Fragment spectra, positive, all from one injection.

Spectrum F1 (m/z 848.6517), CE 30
62.0357 / 201
86.0970 / 658 C5H12N+
124.9999 / 419 C2H6O4P+
184.0734 / 10000 C5H15NO4P+
184.1533 / 261
189.0843 / 262
720.6721 / 235
What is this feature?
ether phosphatidylcholine; PC O-42:6; C50H90NO7P; [M+H]+. RT 188 s.

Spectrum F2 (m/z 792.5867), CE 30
86.0971 / 909 C5H12N+
92.1007 / 236
125.0000 / 259
184.0733 / 10000 C5H15NO4P+
Identity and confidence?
ether phosphatidylcholine; PC O-38:6; C46H82NO7P; [M+H]+. RT 176 s.

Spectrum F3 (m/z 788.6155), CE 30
86.0970 / 789 C5H12N+
124.9999 / 280
184.0732 / 10000 C5H15NO4P+
What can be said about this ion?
Lipid PC 36:1 (C44H86NO8P, [M+H]+); chains and positions are not fixed. RT 187 s.

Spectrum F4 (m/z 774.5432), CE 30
67.0549 / 1322 C5H7+
79.0549 / 1824 C6H7+
81.0705 / 2949 C6H9+
91.0547 / 1566 C7H7+
92.1005 / 2389
92.1065 / 1519
93.0704 / 1436 C7H9+
95.0857 / 1444 C7H11+
121.1014 / 1003 C9H13+
184.0734 / 10000 C5H15NO4P+
185.0769 / 2235
292.2991 / 1054
361.2758 / 1141 C23H37O3+
385.2719 / 2273 C18H42O6P+
What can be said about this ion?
The ion is C45H77NO7P+. Class: Glycerophospholipids. RT 180 s.

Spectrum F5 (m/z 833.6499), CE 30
59.0614 / 1003 C2H7N2+
86.0972 / 4050 C5H12N+
92.1017 / 1118
146.9819 / 1472 C2H5NaO4P+
650.5823 / 10000
774.5740 / 3438
What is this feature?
C47H91N2NaO6P+; most likely C47H91N2O6P as [M+Na]+. No structure assigned. Class: Sphingolipids. RT 189 s.

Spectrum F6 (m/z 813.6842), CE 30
60.0818 / 209
86.0969 / 989 C5H12N+
92.1008 / 361
125.0003 / 408 C2H6O4P+
184.0732 / 10000 C5H15NO4P+
322.9320 / 205
682.0282 / 255
What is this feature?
SM 42:2;O2, C47H93N2O6P, [M+H]+; sphingomyelin by its class-specific fragments. Sum composition; the individual chains are not resolved. RT 193 s.

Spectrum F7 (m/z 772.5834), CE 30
86.0971 / 804 C5H12N+
124.9998 / 224
184.0733 / 10000 C5H15NO4P+
What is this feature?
The ion is C43H83NO8P+. Class: Glycerophospholipids. RT 178 s.

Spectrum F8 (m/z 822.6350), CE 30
86.0971 / 790 C5H12N+
125.0001 / 278
184.0733 / 10000 C5H15NO4P+
What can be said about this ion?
Lipid: PC O-40:5 (C48H88NO7P, [M+H]+). Only the total of carbons and double bonds is known. RT 186 s.

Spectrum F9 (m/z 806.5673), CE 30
86.0970 / 1102 C5H12N+
125.0000 / 394
146.9817 / 418
184.0732 / 10000 C5H15NO4P+
623.4910 / 363
Identity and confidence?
Lipid PC 38:6 (C46H80NO8P, [M+H]+); chains and positions are not fixed. RT 175 s.

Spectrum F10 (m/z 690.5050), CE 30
57.0708 / 1177 C4H9+
64.9820 / 1010
81.0704 / 2061 C6H9+
83.0860 / 2346 C6H11+
95.0859 / 2347 C7H11+
97.1020 / 1467 C7H13+
121.1011 / 1720 C9H13+
180.0390 / 1188
184.0738 / 1337 C5H15NO4P+
331.0989 / 1289
499.6803 / 1182
549.1450 / 1245
549.4891 / 10000 C35H65O4+
Which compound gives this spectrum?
The ion is C37H73NO8P+. Class: Glycerophospholipids. RT 176 s.

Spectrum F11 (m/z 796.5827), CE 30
86.0971 / 834 C5H12N+
124.9998 / 351
184.0733 / 10000 C5H15NO4P+
Best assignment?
The ion is C45H83NO8P+. Class: Glycerophospholipids. RT 178 s.

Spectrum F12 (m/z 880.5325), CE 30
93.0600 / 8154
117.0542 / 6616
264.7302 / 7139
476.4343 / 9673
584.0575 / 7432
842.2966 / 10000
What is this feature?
No annotation. RT 176 s.

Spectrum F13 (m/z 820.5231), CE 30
86.0969 / 7998 C5H12N+
122.0839 / 814
156.8309 / 861
162.9556 / 10000
184.0734 / 4312
406.6540 / 931
480.2218 / 992
761.4540 / 4111 C39H72KNaO8P+
774.1323 / 844
What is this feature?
The ion is C42H81KNNaO8P+. This ion alone may not settle the call. RT 174 s.

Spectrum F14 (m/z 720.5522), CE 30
86.0974 / 769 C5H12N+
158.1504 / 301
184.0732 / 10000 C5H15NO4P+
263.9208 / 371
269.2241 / 317
Identity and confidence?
Fragments are those of a phosphatidylcholine. Mass fits PC 31:0, C39H78NO8P, as [M+H]+. Sum composition; the individual chains are not resolved. RT 175 s.

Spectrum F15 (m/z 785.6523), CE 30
86.0971 / 723 C5H12N+
92.1041 / 435
184.0733 / 10000 C5H15NO4P+
350.7206 / 237
What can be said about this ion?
Level 3: SM 40:2;O2 | C45H89N2O6P | [M+H]+. Sum composition; the individual chains are not resolved. RT 187 s.

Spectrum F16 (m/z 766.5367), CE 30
67.0550 / 1331 C5H7+
69.0706 / 1114 C5H9+
81.0705 / 1678 C6H9+
83.0862 / 810 C6H11+
86.0970 / 888 C5H12N+
91.0548 / 1033 C7H7+
93.0703 / 900 C7H9+
95.0860 / 1661 C7H11+
105.0702 / 829 C8H9+
109.1015 / 912 C8H13+
119.0857 / 847 C9H11+
184.0732 / 10000 C5H15NO4P+
339.2891 / 3423
625.5184 / 4275
Best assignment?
The ion is C43H77NO8P+. Class: Glycerophospholipids. RT 178 s.

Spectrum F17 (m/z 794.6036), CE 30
81.0705 / 226
86.0970 / 708 C5H12N+
95.0861 / 206
184.0732 / 10000 C5H15NO4P+
653.5493 / 770 C36H78O7P+
Annotation?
ether phosphatidylcholine; PC O-38:5; C46H84NO7P; [M+H]+. Sum composition; the individual chains are not resolved. RT 184 s.

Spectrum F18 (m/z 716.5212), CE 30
57.0709 / 1772 C4H9+
67.0549 / 1724 C5H7+
69.0706 / 969 C5H9+
71.0863 / 1503 C5H11+
81.0705 / 2505 C6H9+
83.0862 / 1115 C6H11+
85.1018 / 991 C6H13+
92.1019 / 882
95.0861 / 3079 C7H11+
97.1018 / 914 C7H13+
109.1016 / 1609 C8H13+
184.0733 / 2517 C5H15NO4P+
263.2373 / 895 C18H31O+
575.5035 / 10000 C37H67O4+
Best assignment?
The ion is C39H75NO8P+. Class: Glycerophospholipids. RT 177 s.

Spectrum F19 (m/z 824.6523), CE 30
92.1058 / 10000
102.1067 / 4202
184.0733 / 8975 C5H15NO4P+
207.8316 / 4272
333.0101 / 5107
596.3796 / 5068
Annotation?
ether phosphatidylcholine; PC O-40:4; C48H90NO7P; [M+H]+. Only the total of carbons and double bonds is known. RT 195 s.

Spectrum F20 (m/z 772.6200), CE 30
86.0971 / 712 C5H12N+
124.9999 / 318
184.0733 / 10000 C5H15NO4P+
Which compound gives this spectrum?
[M+H]+ of PC O-36:2, C44H86NO7P (rule-based lipid annotation). RT 186 s.

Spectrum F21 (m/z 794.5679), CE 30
60.0207 / 244
60.0816 / 298
86.0970 / 616 C5H12N+
92.1046 / 1019
125.0000 / 356
184.0732 / 10000 C5H15NO4P+
306.1370 / 289
464.9027 / 281
Identity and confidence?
The ion is C45H81NO8P+. Class: Glycerophospholipids. RT 173 s.

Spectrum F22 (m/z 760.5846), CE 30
86.0971 / 978 C5H12N+
92.1011 / 295
124.9998 / 302
184.0732 / 10000 C5H15NO4P+
385.7009 / 212
511.1538 / 202
What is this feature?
Lipid: PC 34:1 (C42H82NO8P, [M+H]+). Sum composition; the individual chains are not resolved. RT 187 s.

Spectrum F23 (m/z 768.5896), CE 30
86.0970 / 831 C5H12N+
124.9999 / 329
184.0732 / 10000 C5H15NO4P+
Which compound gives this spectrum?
ether phosphatidylcholine; PC O-36:4; C44H82NO7P; [M+H]+. RT 179 s.

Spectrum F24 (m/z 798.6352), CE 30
58.9569 / 1103
92.1029 / 2510
108.8707 / 1205
136.9128 / 1093
184.0732 / 10000 C5H15NO4P+
224.7413 / 1116
613.0748 / 1199
Best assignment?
ether phosphatidylcholine; PC O-38:3; C46H88NO7P; [M+H]+. Sum composition; the individual chains are not resolved. RT 191 s.

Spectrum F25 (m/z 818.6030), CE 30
86.0971 / 642 C5H12N+
124.9999 / 294
184.0732 / 10000 C5H15NO4P+
What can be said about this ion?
ether phosphatidylcholine; PC O-40:7; C48H84NO7P; [M+H]+. Only the total of carbons and double bonds is known. RT 179 s.

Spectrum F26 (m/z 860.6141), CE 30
86.0971 / 1312 C5H12N+
92.1011 / 1251
184.0733 / 10000 C5H15NO4P+
260.7838 / 418
270.1778 / 398
434.0597 / 406
483.2255 / 474
550.4244 / 472 C29H61NO6P+
839.1741 / 578
Which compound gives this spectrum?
Lipid: PC 42:7 (C50H86NO8P, [M+H]+). RT 180 s.

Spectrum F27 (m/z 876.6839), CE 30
78.8938 / 1016
90.0373 / 1211
92.1006 / 1699
92.1063 / 2289
104.1076 / 1092 C5H14NO+
164.0887 / 1143
166.1143 / 1047
184.0736 / 10000 C5H15NO4P+
281.9140 / 1204
397.7956 / 1082
465.2239 / 1152
What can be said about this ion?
Lipid: PC O-44:6 (C52H94NO7P, [M+H]+). RT 195 s.

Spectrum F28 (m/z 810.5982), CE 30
86.0970 / 865 C5H12N+
124.9999 / 294
184.0732 / 10000 C5H15NO4P+
Best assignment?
C46H85NO8P+; most likely C46H84NO8P as [M+H]+. No structure assigned. Class: Glycerophospholipids. RT 181 s.

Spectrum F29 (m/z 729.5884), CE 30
92.1018 / 2201
92.1072 / 846
106.9644 / 530
116.9582 / 617
124.8863 / 562
184.0731 / 10000 C5H15NO4P+
266.2661 / 629
286.2499 / 565
444.7441 / 592
671.5862 / 649 C39H80N2O4P+
Identity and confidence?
Fragments are those of a sphingomyelin. Mass fits SM 36:2;O2, C41H81N2O6P, as [M+H]+. Sum composition; the individual chains are not resolved. RT 177 s.

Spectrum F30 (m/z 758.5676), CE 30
86.0970 / 852 C5H12N+
125.0001 / 424 C2H6O4P+
184.0732 / 10000 C5H15NO4P+
What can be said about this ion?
[M+H]+ of PC 34:2, C42H80NO8P (rule-based lipid annotation). RT 178 s.

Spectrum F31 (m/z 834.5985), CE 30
86.0971 / 789 C5H12N+
92.1011 / 213
125.0001 / 346
184.0733 / 10000 C5H15NO4P+
What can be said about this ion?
Level 3: PC 40:6 | C48H84NO8P | [M+H]+. RT 177 s.

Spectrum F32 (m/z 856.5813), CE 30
86.0969 / 3108 C5H12N+
87.9136 / 1713
92.1039 / 4377
100.9802 / 1962
184.0732 / 10000 C5H15NO4P+
198.0997 / 2006
367.1356 / 2124
458.3820 / 1752
469.0593 / 2120
Which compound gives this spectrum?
phosphatidylcholine; PC 42:9; C50H82NO8P; [M+H]+. Sum composition; the individual chains are not resolved. RT 175 s.

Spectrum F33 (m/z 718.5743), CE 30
81.0706 / 231
86.0969 / 692 C5H12N+
92.1028 / 740
184.0733 / 10000 C5H15NO4P+
380.6711 / 201
577.5076 / 255
Which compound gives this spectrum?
Lipid: PC O-32:1 (C40H80NO7P, [M+H]+). Sum composition; the individual chains are not resolved. RT 178 s.

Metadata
Organism or sample type: Homo sapiens
Mass spectrometer: Thermo Q Exactive Orbitrap
Material: cultured CD34+-derived reticulocytes
Extract: MeOH:MeCN:H2O (5:3:2)
Method: lipidomics, positive mode
Data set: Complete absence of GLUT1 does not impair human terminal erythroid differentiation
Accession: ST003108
